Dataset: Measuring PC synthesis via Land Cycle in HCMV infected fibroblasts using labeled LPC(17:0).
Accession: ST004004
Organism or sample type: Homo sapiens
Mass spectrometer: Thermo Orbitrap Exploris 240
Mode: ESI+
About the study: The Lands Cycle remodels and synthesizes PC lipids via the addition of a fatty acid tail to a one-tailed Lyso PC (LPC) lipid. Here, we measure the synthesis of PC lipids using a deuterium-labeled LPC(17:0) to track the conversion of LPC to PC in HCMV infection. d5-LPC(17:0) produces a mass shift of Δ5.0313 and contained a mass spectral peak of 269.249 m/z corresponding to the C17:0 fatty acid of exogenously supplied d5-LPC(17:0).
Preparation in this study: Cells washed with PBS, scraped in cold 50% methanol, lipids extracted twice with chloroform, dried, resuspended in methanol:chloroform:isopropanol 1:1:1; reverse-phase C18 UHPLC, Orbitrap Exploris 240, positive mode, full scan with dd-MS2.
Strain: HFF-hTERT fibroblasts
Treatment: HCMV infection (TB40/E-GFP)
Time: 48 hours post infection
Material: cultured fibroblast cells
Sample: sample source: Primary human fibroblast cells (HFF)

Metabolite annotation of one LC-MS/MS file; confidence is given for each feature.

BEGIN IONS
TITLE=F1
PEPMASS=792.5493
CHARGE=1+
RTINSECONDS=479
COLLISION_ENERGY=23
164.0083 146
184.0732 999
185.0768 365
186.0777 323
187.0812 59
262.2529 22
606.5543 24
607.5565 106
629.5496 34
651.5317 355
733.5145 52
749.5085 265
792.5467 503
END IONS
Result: Composition C43H80NNaO8P+; not identified further. Likely class: Glycerophospholipids. This ion alone may not settle the call. (p = 0.97).
Assigned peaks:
  164.0083: C2H8NNaO4P+
  651.5317: C41H72NaO4+
  749.5085: C41H75NaO8P+
  792.5467: C43H80NNaO8P+ (precursor)

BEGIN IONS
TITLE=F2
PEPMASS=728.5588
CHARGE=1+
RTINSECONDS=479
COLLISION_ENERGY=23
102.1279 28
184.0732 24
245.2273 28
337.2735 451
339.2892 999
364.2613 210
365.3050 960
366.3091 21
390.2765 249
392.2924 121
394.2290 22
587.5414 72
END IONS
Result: Likely formula C41H78NO7P ([M+H]+, ion C41H79NO7P+). Likely class: Glycerophospholipids. (p = 0.94).
Assigned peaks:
  337.2735: C21H37O3+
  339.2892: C21H39O3+
  364.2613: C18H39NO4P+
  365.3050: C23H41O3+
  390.2765: C20H41NO4P+
  392.2924: C20H43NO4P+

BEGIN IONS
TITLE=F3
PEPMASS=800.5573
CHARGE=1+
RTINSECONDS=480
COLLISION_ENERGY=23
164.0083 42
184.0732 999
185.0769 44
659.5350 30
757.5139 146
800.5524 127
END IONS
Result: Composition C45H80NNaO7P+; not identified further. Likely class: Glycerophospholipids. This ion alone may not settle the call. (p = 0.94).
Assigned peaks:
  164.0083: C2H8NNaO4P+
  757.5139: C43H75NaO7P+
  800.5524: C45H80NNaO7P+ (precursor)

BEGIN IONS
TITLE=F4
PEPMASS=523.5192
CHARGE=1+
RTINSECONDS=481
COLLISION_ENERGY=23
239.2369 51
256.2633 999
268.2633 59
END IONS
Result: Composition C33H67N2O2+; not identified further. Likely class: Fatty Acyls. (p = 0.98).
Assigned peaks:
  239.2369: C16H31O+
  256.2633: C16H34NO+
  268.2633: C17H34NO+

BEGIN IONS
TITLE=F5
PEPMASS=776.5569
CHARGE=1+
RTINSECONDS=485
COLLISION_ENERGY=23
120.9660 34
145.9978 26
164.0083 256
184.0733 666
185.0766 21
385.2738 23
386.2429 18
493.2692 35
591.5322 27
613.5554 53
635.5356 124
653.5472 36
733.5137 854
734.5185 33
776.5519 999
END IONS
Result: Composition C43H80NNaO7P+; not identified further. Likely class: Glycerophospholipids. This ion alone may not settle the call. (p = 0.96).
Assigned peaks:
  164.0083: C2H8NNaO4P+
  493.2692: C25H43NaO6P+
  613.5554: C41H73O3+
  635.5356: C41H72NaO3+
  733.5137: C41H75NaO7P+
  776.5519: C43H80NNaO7P+ (precursor)

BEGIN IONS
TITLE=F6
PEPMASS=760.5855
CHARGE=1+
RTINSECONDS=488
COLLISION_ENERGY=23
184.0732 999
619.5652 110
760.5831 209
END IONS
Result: Composition C42H83NO8P+; not identified further. Likely class: Glycerophospholipids. (p = 0.99).
Assigned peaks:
  184.0732: C5H15NO4P+
  619.5652: C40H75O4+
  760.5831: C42H83NO8P+ (precursor)

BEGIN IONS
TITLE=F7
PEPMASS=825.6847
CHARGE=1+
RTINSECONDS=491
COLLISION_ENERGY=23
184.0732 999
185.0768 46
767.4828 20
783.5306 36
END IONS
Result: Composition C48H94N2O6P+; not identified further. (p = 0.97).
Assigned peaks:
  184.0732: C5H15NO4P+

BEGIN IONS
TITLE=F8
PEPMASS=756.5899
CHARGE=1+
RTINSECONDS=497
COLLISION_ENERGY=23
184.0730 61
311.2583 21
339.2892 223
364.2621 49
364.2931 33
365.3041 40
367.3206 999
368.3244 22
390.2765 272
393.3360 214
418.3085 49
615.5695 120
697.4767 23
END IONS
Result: Composition C43H83NO7P+; not identified further. Likely class: Glycerophospholipids. (p = 0.99).
Assigned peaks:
  184.0730: C5H15NO4P+
  339.2892: C21H39O3+
  365.3041: C23H41O3+
  367.3206: C23H43O3+
  390.2765: C20H41NO4P+
  393.3360: C25H45O3+
  418.3085: C22H45NO4P+
  615.5695: C41H75O3+

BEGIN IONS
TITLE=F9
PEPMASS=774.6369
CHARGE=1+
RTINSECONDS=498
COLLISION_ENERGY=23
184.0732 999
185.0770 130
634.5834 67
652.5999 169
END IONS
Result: Lipid: PC O-36:1 (C44H88NO7P, [M+H]+).
Assigned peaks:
  184.0732: C5H15NO4P+

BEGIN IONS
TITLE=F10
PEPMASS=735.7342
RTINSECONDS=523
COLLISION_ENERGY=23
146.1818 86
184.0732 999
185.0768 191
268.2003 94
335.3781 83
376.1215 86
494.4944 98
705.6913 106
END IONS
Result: No confident match or formula.

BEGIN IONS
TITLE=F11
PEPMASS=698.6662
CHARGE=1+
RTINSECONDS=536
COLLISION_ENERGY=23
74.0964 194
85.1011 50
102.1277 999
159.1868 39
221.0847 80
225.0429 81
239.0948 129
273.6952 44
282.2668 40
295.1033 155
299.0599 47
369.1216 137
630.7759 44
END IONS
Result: Composition C43H88NO5+; not identified further. (p = 0.93).
Assigned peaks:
  85.1011: C6H13+

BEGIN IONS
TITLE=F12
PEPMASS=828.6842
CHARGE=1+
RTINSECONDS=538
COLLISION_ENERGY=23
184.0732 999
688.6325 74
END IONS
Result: Level 3: PC O-40:2 | C48H94NO7P | [M+H]+. Sum composition; the individual chains are not resolved.
Assigned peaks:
  184.0732: C5H15NO4P+

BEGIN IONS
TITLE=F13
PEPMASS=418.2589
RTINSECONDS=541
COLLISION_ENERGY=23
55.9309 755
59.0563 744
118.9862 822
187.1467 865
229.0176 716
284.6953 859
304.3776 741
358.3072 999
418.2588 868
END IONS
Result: No annotation.

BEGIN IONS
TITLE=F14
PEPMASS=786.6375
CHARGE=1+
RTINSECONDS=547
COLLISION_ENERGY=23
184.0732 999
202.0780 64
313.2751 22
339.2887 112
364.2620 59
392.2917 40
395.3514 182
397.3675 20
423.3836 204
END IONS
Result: Composition C45H89NO7P+; not identified further. Likely class: Glycerophospholipids. (p = 0.99).
Assigned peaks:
  184.0732: C5H15NO4P+
  339.2887: C21H39O3+
  364.2620: C18H39NO4P+
  392.2917: C20H43NO4P+
  395.3514: C25H47O3+
  423.3836: C27H51O3+

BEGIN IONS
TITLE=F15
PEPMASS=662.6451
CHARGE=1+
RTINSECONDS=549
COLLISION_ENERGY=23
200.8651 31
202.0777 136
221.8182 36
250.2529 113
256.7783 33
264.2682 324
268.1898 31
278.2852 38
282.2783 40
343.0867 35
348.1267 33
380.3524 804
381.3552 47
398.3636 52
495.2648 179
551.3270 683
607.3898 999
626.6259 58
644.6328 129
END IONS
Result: Cer 43:2;O2, C43H83NO3, [M+H]+; ceramide by its class-specific fragments.
Assigned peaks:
  250.2529: C17H32N+
  264.2682: C18H34N+
  282.2783: C18H36NO+
  380.3524: C24H46NO2+
  398.3636: C24H48NO3+
  644.6328: C43H82NO2+

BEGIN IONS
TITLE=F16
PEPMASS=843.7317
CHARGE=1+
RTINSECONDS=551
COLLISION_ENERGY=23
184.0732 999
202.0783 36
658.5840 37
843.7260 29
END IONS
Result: Lipid SM 44:1;O2 (C49H99N2O6P, [M+H]+); chains and positions are not fixed. (p = 0.91).
Assigned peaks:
  184.0732: C5H15NO4P+
  843.7260: C49H100N2O6P+ (precursor)

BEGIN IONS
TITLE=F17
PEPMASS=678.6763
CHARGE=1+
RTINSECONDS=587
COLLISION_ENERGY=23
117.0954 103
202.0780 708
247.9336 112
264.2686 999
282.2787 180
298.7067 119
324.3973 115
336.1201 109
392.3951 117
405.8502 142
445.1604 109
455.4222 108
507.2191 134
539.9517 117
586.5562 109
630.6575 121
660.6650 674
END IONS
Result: ceramide; Cer 18:1;O2/26:0; C44H87NO3; [M+H]+.
Assigned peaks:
  264.2686: C18H34N+
  282.2787: C18H36NO+
  660.6650: C44H86NO2+

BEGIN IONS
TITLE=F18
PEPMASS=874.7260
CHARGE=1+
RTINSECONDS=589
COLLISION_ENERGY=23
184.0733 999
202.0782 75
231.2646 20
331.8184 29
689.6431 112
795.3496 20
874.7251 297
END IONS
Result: Level 3: PC 42:0 | C50H100NO8P | [M+H]+.
Assigned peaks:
  184.0733: C5H15NO4P+
  689.6431: C45H85O4+
  874.7251: C50H101NO8P+ (precursor)

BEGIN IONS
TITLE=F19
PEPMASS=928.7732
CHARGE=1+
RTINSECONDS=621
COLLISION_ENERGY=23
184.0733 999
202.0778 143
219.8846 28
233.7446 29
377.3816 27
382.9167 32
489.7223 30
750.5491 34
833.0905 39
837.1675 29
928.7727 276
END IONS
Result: Level 3: PC 46:1 | C54H106NO8P | [M+H]+.
Assigned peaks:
  184.0733: C5H15NO4P+
  928.7727: C54H107NO8P+ (precursor)

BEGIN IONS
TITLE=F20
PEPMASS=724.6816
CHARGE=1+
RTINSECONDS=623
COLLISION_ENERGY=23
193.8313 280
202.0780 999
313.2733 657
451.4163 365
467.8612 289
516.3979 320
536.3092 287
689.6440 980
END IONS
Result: Level 3: DG 16:0_26:1 | C45H86O5 | [M+NH4]+.
Assigned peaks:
  313.2733: C19H37O3+
  689.6440: C45H85O4+

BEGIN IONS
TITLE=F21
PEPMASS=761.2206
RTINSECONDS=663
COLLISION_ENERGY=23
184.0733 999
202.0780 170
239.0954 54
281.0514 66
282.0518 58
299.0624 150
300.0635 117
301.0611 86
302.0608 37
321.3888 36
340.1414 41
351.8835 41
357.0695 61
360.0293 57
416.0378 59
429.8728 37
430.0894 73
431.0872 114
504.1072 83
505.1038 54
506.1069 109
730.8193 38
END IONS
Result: Unknown.

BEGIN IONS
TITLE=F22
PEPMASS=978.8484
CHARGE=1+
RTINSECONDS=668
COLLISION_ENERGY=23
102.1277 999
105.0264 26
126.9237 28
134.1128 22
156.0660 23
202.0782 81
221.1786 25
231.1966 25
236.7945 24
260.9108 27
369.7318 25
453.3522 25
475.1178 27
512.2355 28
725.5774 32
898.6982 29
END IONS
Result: Composition C63H112NO6+; not identified further. (p = 0.93).
Assigned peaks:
  102.1277: C6H16N+

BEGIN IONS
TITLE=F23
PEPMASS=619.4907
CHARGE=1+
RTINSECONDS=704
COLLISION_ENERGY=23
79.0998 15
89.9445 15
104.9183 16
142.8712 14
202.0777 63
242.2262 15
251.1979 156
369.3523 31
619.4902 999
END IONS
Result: Ion formula probably C36H68NaO6+.
Assigned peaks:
  251.1979: C14H28NaO2+
  619.4902: C36H68NaO6+ (precursor)

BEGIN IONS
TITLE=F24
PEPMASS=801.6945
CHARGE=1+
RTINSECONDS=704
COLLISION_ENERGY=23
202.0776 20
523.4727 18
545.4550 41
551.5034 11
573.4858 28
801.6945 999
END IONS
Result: Likely formula C49H94O6 ([M+Na]+, ion C49H94NaO6+). Likely class: Glycerolipids. (p = 0.99).
Assigned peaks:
  523.4727: C33H63O4+
  545.4550: C33H62NaO4+
  551.5034: C35H67O4+
  573.4858: C35H66NaO4+
  801.6945: C49H94NaO6+ (precursor)

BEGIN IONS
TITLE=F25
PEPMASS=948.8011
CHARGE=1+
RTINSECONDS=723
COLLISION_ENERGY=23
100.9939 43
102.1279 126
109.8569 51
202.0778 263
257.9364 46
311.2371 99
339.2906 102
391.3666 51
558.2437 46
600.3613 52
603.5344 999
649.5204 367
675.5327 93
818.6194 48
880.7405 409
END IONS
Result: Composition C61H106NO6+; not identified further. Likely class: Glycerolipids. (p = 0.98).
Assigned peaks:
  202.0778: C16H10+•
  311.2371: C22H31O+
  603.5344: C39H71O4+
  649.5204: C43H69O4+
  675.5327: C45H71O4+
  880.7405: C56H98NO6+
